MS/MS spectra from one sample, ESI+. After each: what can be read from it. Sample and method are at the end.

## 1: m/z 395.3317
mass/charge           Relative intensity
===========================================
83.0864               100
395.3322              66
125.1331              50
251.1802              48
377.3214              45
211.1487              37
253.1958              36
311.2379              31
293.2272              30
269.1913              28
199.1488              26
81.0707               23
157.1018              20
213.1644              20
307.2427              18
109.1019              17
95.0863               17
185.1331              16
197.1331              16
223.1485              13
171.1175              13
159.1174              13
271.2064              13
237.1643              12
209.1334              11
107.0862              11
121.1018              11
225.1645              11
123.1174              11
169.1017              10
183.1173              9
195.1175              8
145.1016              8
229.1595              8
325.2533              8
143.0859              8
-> Ion formula C28H43O+; adduct and structure open. Likely class: Steroids and steroid derivatives. (p = 1.00). It comes off at 8.5 min.
Fragment ions: 81.0707 = C6H9+ | 83.0864 = C6H11+ | 95.0863 = C7H11+ | 107.0862 = C8H11+ | 109.1019 = C8H13+ | 121.1018 = C9H13+ | 123.1174 = C9H15+ | 125.1331 = C9H17+ | 143.0859 = C11H11+ | 145.1016 = C11H13+ | 157.1018 = C12H13+ | 159.1174 = C12H15+ | 169.1017 = C13H13+ | 171.1175 = C13H15+ | 183.1173 = C14H15+ | 185.1331 = C14H17+ | 195.1175 = C15H15+ | 197.1331 = C15H17+ | 199.1488 = C15H19+ | 209.1334 = C16H17+ | 211.1487 = C16H19+ | 213.1644 = C16H21+ | 223.1485 = C17H19+ | 225.1645 = C17H21+ | 229.1595 = C16H21O+ | 237.1643 = C18H21+ | 251.1802 = C19H23+ | 253.1958 = C19H25+ | 269.1913 = C19H25O+ | 271.2064 = C19H27O+ | 293.2272 = C22H29+ | 307.2427 = C23H31+ loss of C5H12O | 311.2379 = C22H31O+ loss of C6H12 | 325.2533 = C23H33O+ loss of C5H10 | 377.3214 = C28H41+ loss of H2O | 395.3322 = C28H43O+ precursor
Structure candidates for C28H42O [M+H]+, most likely first: CC(C)C(C)C=CC(C)C1CC=C2C3=C(CCC21C)C1(C)CCC(O)CC1=CC3, p=0.20 | not listed, p=0.80

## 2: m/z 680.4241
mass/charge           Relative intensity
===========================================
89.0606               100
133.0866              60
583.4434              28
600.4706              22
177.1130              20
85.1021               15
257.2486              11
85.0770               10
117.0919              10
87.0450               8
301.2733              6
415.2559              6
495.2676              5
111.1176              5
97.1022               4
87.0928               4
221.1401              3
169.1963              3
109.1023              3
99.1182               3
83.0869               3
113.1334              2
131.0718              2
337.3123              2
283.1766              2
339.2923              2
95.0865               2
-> C30H66NO13S+; most likely C30H62O13S as [M+NH4]+. No structure assigned. (p = 0.94). It comes off at 8.5 min.
Fragment ions: 85.1021 = C6H13+ | 87.0450 = C4H7O2+ | 89.0606 = C4H9O2+ | 97.1022 = C7H13+ | 111.1176 = C8H15+ | 117.0919 = C6H13O2+ | 133.0866 = C6H13O3+ | 177.1130 = C8H17O4+ | 257.2486 = C16H33O2+ | 415.2559 = C18H39O10+ | 583.4434 = C30H63O10+ loss of H3NO3S
Structure candidates for C30H62O13S [M+NH4]+, most likely first: CCCCCCCCCCCCOCCOCCOCCOCCOCCOCCOCCOCCOCCOS(=O)(=O)O, p=0.57 | not listed, p=0.43

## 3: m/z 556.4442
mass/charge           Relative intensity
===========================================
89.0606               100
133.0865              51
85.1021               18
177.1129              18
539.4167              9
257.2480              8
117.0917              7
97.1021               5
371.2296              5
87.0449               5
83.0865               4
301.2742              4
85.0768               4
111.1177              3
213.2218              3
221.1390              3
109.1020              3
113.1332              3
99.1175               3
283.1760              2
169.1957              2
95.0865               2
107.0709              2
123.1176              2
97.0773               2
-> Ion formula C28H62NO9+; adduct and structure open. Likely class: Organooxygen compounds. (p = 1.00). It comes off at 8.5 min.
Fragment ions: 85.1021 = C6H13+ | 87.0449 = C4H7O2+ | 89.0606 = C4H9O2+ | 97.1021 = C7H13+ | 117.0917 = C6H13O2+ | 133.0865 = C6H13O3+ | 177.1129 = C8H17O4+ | 257.2480 = C16H33O2+ | 371.2296 = C16H35O9+ | 539.4167 = C28H59O9+ loss of NH3

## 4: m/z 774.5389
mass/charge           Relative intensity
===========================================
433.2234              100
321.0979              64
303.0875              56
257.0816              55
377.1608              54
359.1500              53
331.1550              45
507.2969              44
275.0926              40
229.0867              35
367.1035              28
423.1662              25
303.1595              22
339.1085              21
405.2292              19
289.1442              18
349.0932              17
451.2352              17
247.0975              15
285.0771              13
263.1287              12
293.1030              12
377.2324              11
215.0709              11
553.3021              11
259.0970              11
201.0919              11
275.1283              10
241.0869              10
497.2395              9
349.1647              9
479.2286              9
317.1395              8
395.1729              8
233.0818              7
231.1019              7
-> No confident match or formula. It comes off at 8.5 min.

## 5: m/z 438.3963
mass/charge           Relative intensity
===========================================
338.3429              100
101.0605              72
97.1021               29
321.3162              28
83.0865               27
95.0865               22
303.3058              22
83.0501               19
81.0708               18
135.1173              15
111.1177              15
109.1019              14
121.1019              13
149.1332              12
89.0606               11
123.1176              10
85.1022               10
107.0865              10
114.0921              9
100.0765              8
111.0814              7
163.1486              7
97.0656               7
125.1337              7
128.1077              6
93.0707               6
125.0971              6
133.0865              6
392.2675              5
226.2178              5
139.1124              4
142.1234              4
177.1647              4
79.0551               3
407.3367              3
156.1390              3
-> C27H52NO3+; most likely C27H51NO3 as [M+H]+. No structure assigned. (p = 0.83). It comes off at 8.5 min.
Fragment ions: 81.0708 = C6H9+ | 83.0501 = C5H7O+ | 83.0865 = C6H11+ | 85.1022 = C6H13+ | 93.0707 = C7H9+ | 95.0865 = C7H11+ | 97.0656 = C6H9O+ | 97.1021 = C7H13+ | 100.0765 = C5H10NO+ | 101.0605 = C5H9O2+ | 107.0865 = C8H11+ | 109.1019 = C8H13+ | 111.0814 = C7H11O+ | 111.1177 = C8H15+ | 114.0921 = C6H12NO+ | 121.1019 = C9H13+ | 123.1176 = C9H15+ | 125.0971 = C8H13O+ | 125.1337 = C9H17+ | 128.1077 = C7H14NO+ | 135.1173 = C10H15+ | 139.1124 = C9H15O+ | 149.1332 = C11H17+ | 163.1486 = C12H19+ | 226.2178 = C14H28NO+ | 303.3058 = C22H39+ | 321.3162 = C22H41O+ | 338.3429 = C22H44NO+

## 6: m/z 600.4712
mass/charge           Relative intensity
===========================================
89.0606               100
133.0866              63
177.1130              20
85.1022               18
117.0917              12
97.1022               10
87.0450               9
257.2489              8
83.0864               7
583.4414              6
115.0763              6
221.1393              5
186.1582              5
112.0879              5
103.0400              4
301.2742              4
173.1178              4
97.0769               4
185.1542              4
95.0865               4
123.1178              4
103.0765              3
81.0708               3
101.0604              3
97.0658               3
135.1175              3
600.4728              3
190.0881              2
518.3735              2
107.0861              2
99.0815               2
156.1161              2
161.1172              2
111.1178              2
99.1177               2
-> Ion formula C30H66NO10+; adduct and structure open. (p = 1.00). It comes off at 8.5 min.
Fragment ions: 83.0864 = C6H11+ | 85.1022 = C6H13+ | 87.0450 = C4H7O2+ | 89.0606 = C4H9O2+ | 95.0865 = C7H11+ | 97.1022 = C7H13+ | 103.0400 = C4H7O3+ | 115.0763 = C6H11O2+ | 117.0917 = C6H13O2+ | 133.0866 = C6H13O3+ | 173.1178 = C9H17O3+ | 177.1130 = C8H17O4+ | 185.1542 = C11H21O2+ | 221.1393 = C10H21O5+ | 257.2489 = C16H33O2+ | 600.4728 = C30H66NO10+ precursor

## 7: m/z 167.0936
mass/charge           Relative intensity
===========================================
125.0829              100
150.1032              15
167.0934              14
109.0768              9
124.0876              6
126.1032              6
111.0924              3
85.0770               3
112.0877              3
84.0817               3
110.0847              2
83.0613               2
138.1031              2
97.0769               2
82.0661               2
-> C7H11N4O+; most likely C7H10N4O as [M+H]+. No structure assigned. Likely class: Organonitrogen compounds. (p = 0.93). It comes off at 8.6 min.
Fragment ions: 109.0768 = C6H9N2+ loss of CH2N2O | 124.0876 = C6H10N3+ loss of HNCO | 125.0829 = C5H9N4+ loss of C2H2O | 167.0934 = C7H11N4O+ precursor
Structure candidates for C7H10N4O [M+H]+, most likely first: CC(=O)Nc1nc(C)nc(C)n1 (in silico), p=0.06 | CC(=O)Nc1nnc(C)c(C)n1 (in silico), p=0.05 | N-[6-(methylamino)pyrimidin-4-yl]acetamide, CNc1cc(NC(C)=O)ncn1, p=0.04 | not listed, p=0.85

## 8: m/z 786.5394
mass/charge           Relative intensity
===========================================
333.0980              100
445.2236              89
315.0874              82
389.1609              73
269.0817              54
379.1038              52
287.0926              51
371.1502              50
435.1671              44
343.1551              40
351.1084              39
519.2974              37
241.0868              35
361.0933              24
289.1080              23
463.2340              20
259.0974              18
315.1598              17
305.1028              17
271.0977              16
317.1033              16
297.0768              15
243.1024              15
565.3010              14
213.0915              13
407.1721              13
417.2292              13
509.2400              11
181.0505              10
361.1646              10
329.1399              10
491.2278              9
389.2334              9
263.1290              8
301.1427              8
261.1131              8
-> Unknown. It comes off at 8.6 min.

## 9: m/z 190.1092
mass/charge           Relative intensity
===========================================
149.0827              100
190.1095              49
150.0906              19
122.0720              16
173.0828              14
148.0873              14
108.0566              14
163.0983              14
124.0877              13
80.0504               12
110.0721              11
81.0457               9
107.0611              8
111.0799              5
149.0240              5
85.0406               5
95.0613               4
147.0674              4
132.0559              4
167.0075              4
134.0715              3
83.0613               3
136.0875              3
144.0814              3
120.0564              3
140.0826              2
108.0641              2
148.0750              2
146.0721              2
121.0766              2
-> Ion formula C9H12N5+; adduct and structure open. (p = 0.99). It comes off at 8.6 min.
Fragment ions: 80.0504 = C5H6N+ | 81.0457 = C4H5N2+ | 95.0613 = C5H7N2+ loss of C4H5N3 | 107.0611 = C6H7N2+ loss of C3H5N3 | 108.0566 = C5H6N3+ loss of C4H6N2 | 110.0721 = C5H8N3+ loss of C4H4N2 | 122.0720 = C6H8N3+ loss of C3H4N2 | 124.0877 = C6H10N3+ loss of C3H2N2 | 148.0873 = C8H10N3+ loss of CH2N2 | 149.0827 = C7H9N4+ loss of C2H3N | 150.0906 = C7H10N4+• | 163.0983 = C8H11N4+ loss of HCN | 173.0828 = C9H9N4+ loss of NH3 | 190.1095 = C9H12N5+ precursor

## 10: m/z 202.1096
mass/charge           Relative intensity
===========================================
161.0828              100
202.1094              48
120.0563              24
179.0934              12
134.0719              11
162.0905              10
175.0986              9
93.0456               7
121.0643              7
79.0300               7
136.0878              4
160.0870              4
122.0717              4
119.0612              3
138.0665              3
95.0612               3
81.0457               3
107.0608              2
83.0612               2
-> Ion formula C10H12N5+; adduct and structure open. (p = 0.99). It comes off at 8.6 min.
Fragment ions: 79.0300 = C4H3N2+ | 93.0456 = C5H5N2+ | 120.0563 = C6H6N3+ loss of C4H6N2 | 134.0719 = C7H8N3+ loss of C3H4N2 | 136.0878 = C7H10N3+ loss of C3H2N2 | 161.0828 = C8H9N4+ loss of C2H3N | 175.0986 = C9H11N4+ loss of HCN | 202.1094 = C10H12N5+ precursor

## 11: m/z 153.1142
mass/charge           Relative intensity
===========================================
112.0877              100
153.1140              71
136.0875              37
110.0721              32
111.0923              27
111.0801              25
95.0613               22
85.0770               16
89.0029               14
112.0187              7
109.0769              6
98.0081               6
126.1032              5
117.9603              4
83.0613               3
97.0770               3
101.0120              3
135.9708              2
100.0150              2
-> Ion formula C7H13N4+; adduct and structure open. (p = 1.00). It comes off at 8.6 min.
Fragment ions: 85.0770 = C4H9N2+ loss of C3H4N2 | 95.0613 = C5H7N2+ loss of C2H6N2 | 109.0769 = C6H9N2+ loss of CH4N2 | 110.0721 = C5H8N3+ loss of C2H5N | 111.0923 = C6H11N2+ loss of CH2N2 | 112.0877 = C5H10N3+ loss of C2H3N | 126.1032 = C6H12N3+ loss of HCN | 136.0875 = C7H10N3+ loss of NH3 | 153.1140 = C7H13N4+ precursor

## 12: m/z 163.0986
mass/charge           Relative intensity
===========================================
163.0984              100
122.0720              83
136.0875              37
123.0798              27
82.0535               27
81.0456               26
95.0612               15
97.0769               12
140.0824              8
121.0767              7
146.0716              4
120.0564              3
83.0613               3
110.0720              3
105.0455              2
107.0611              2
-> Ion formula C8H11N4+; adduct and structure open. (p = 1.00). It comes off at 8.6 min.
Fragment ions: 81.0456 = C4H5N2+ loss of C4H6N2 | 95.0612 = C5H7N2+ loss of C3H4N2 | 97.0769 = C5H9N2+ loss of C3H2N2 | 121.0767 = C7H9N2+ loss of CH2N2 | 122.0720 = C6H8N3+ loss of C2H3N | 123.0798 = C6H9N3+• | 136.0875 = C7H10N3+ loss of HCN | 146.0716 = C8H8N3+ loss of NH3 | 163.0984 = C8H11N4+ precursor

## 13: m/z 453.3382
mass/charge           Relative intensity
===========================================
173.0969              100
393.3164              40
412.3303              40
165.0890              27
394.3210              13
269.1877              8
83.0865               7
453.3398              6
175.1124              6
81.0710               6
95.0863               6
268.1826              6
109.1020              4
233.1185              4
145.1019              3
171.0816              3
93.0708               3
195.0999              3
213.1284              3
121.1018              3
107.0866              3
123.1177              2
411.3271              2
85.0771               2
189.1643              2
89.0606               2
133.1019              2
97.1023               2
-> C30H45O3+; most likely C30H44O3 as [M+H]+. No structure assigned. Likely class: Steroids and steroid derivatives. (p = 0.91). It comes off at 8.6 min.
Fragment ions: 81.0710 = C6H9+ | 83.0865 = C6H11+ | 95.0863 = C7H11+ | 109.1020 = C8H13+ | 173.0969 = C12H13O+ | 175.1124 = C12H15O+ | 393.3164 = C28H41O+ loss of C2H4O2 | 453.3398 = C30H45O3+ precursor
Structure candidates, most likely first: CC(=O)OC1CCC2(C)C(=CC(=O)C3=C2CCC2(C)C3CCC2C(C)C=CC(C)C(C)C)C1 as [M+H]+, p=0.29 | 3-acetyl ergosterol 5,8-endoperoxide, CC(=O)OC1CCC2(C)C3CCC4(C)C(C(C)C=CC(C)C(C)C)CCC4C34C=CC2(C1)OO4 as [M+H-H2O]+, p=0.06 | not listed, p=0.65

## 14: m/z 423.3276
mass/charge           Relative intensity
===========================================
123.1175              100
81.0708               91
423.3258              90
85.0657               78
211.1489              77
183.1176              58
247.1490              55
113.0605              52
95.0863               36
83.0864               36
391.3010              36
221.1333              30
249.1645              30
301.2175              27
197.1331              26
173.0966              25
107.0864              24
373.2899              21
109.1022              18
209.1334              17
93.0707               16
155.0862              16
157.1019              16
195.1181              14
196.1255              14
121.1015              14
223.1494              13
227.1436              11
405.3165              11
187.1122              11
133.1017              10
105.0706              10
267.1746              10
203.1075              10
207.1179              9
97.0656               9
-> Ion formula probably C29H43O2+. (p = 0.78). It comes off at 8.7 min.
Fragment ions: 81.0708 = C6H9+ | 83.0864 = C6H11+ | 85.0657 = C5H9O+ | 93.0707 = C7H9+ | 95.0863 = C7H11+ | 97.0656 = C6H9O+ | 105.0706 = C8H9+ | 107.0864 = C8H11+ | 109.1022 = C8H13+ | 113.0605 = C6H9O2+ | 121.1015 = C9H13+ | 123.1175 = C9H15+ | 133.1017 = C10H13+ | 155.0862 = C12H11+ | 157.1019 = C12H13+ | 173.0966 = C12H13O+ | 183.1176 = C14H15+ | 187.1122 = C13H15O+ | 195.1181 = C15H15+ | 196.1255 = C15H16+• | 197.1331 = C15H17+ | 203.1075 = C13H15O2+ | 207.1179 = C16H15+ | 209.1334 = C16H17+ | 211.1489 = C16H19+ | 221.1333 = C17H17+ | 223.1494 = C17H19+ | 227.1436 = C16H19O+ | 249.1645 = C19H21+ | 301.2175 = C20H29O2+ | 373.2899 = C28H37+ loss of CH6O2 | 391.3010 = C28H39O+ loss of CH4O | 405.3165 = C29H41O+ loss of H2O | 423.3258 = C29H43O2+ precursor

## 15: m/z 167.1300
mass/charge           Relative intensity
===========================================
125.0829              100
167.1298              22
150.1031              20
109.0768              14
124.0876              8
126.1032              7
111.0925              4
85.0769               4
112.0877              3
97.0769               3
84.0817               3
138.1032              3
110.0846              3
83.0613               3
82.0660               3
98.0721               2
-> Ion formula C8H15N4+; adduct and structure open. (p = 1.00). It comes off at 8.7 min.
Fragment ions: 109.0768 = C6H9N2+ loss of C2H6N2 | 111.0925 = C6H11N2+ loss of C2H4N2 | 124.0876 = C6H10N3+ loss of C2H5N | 125.0829 = C5H9N4+ loss of C3H6 | 126.1032 = C6H12N3+ loss of C2H3N | 150.1031 = C8H12N3+ loss of NH3 | 167.1298 = C8H15N4+ precursor

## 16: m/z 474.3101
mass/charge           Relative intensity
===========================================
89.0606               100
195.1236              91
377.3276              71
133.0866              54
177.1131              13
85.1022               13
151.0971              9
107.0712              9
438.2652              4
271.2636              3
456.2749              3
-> C21H48NO8S+; most likely C21H44O8S as [M+NH4]+. No structure assigned. Likely class: Organic sulfuric acids and derivatives. (p = 0.98). It comes off at 8.7 min.
Fragment ions: 85.1022 = C6H13+ | 89.0606 = C4H9O2+ | 107.0712 = C4H11O3+ | 133.0866 = C6H13O3+ | 151.0971 = C6H15O4+ | 177.1131 = C8H17O4+ | 195.1236 = C8H19O5+ | 377.3276 = C21H45O5+ loss of H3NO3S
Structure candidates for C21H44O8S [M+NH4]+, most likely first: CCCCCCCCCCCCCOCCOCCOCCOCCOS(=O)(=O)O, p=0.60 | not listed, p=0.40

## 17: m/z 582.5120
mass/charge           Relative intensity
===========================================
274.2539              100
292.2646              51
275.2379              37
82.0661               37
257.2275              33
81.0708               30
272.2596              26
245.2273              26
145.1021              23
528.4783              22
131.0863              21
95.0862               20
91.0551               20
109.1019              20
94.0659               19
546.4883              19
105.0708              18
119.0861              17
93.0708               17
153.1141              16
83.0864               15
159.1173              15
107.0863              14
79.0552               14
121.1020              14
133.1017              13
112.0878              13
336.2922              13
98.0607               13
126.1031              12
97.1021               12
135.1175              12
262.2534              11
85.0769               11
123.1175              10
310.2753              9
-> C35H68NO5+; most likely C35H67NO5 as [M+H]+. No structure assigned. (p = 0.78). It comes off at 8.7 min.
Fragment ions: 79.0552 = C6H7+ | 81.0708 = C6H9+ | 82.0661 = C5H8N+ | 83.0864 = C6H11+ | 91.0551 = C7H7+ | 93.0708 = C7H9+ | 94.0659 = C6H8N+ | 95.0862 = C7H11+ | 97.1021 = C7H13+ | 98.0607 = C5H8NO+ | 105.0708 = C8H9+ | 107.0863 = C8H11+ | 109.1019 = C8H13+ | 119.0861 = C9H11+ | 121.1020 = C9H13+ | 123.1175 = C9H15+ | 131.0863 = C10H11+ | 133.1017 = C10H13+ | 135.1175 = C10H15+ | 145.1021 = C11H13+ | 159.1173 = C12H15+ | 245.2273 = C18H29+ | 257.2275 = C19H29+ | 262.2534 = C18H32N+ | 272.2596 = C16H34NO2+ | 274.2539 = C19H32N+ | 275.2379 = C19H31O+ | 292.2646 = C19H34NO+ | 310.2753 = C19H36NO2+ | 336.2922 = C21H38NO2+

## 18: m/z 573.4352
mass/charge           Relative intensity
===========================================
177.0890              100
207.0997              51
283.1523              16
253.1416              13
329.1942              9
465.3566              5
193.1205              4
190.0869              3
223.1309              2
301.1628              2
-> No annotation. It comes off at 8.8 min.

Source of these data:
Source: Epicoccum nigrum
Instrument: Q Exactive
Preparation in this study: Crude extracts of 1 L cultures grown for 1 week; analysed on a Q Exactive mass spectrometer.
Sample metadata: strain: cf0051; setting: dark; time: 1 week; material: crude extract of culture
Title: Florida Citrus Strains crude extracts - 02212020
